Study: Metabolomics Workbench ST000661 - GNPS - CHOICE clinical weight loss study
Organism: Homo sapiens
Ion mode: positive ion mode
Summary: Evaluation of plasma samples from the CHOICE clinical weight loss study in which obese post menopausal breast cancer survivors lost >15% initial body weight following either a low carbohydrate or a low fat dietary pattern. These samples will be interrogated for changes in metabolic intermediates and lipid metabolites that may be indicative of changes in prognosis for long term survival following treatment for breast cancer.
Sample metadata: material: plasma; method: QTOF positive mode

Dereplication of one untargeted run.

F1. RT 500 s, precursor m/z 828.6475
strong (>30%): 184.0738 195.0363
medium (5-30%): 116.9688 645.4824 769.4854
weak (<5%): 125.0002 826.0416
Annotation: Level 4: C47H91NO8P+.
Annotated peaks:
184.0738: C5H15NO4P+

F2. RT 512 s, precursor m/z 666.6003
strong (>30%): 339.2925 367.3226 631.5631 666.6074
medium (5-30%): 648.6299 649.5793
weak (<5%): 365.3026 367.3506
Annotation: Level 4: C41H80NO5+.
Annotated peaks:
339.2925: C24H37N+•
367.3226: C23H43O3+
649.5793: C41H77O5+ loss of NH3
666.6074: C41H80NO5+ (precursor)

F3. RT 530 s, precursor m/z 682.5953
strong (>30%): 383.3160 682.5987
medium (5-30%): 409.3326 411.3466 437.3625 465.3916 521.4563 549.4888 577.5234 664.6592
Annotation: Composition C41H80NO6+; not identified further.
Annotated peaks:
383.3160: C23H43O4+
409.3326: C25H45O4+
411.3466: C25H47O4+
437.3625: C27H49O4+
521.4563: C33H61O4+ loss of C8H19NO2
549.4888: C35H65O4+ loss of C6H15NO2
682.5987: C41H80NO6+ (precursor)

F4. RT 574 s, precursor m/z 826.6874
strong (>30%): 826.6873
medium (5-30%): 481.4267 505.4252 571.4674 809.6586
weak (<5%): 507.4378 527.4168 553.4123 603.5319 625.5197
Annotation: Formula only (level 4): ion C52H92NO6+; adduct uncertain.
Annotated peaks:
481.4267: C30H57O4+
505.4252: C32H57O4+
553.4123: C35H55NO4+•
625.5197: C41H69O4+
826.6873: C52H92NO6+ (precursor)

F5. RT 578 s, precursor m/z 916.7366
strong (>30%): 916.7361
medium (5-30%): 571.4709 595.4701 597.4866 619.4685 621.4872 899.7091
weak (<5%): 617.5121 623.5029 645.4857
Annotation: [M+NH4]+ of TG 56:10, C59H94O6 (rule-based lipid annotation).
Annotated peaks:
571.4709: C37H63O4+
595.4701: C39H63O4+
597.4866: C39H65O4+
617.5121: C39H69O5+
621.4872: C41H65O4+
623.5029: C41H67O4+
645.4857: C43H65O4+
899.7091: C59H95O6+ loss of NH3
916.7361: C59H98NO6+ (precursor)
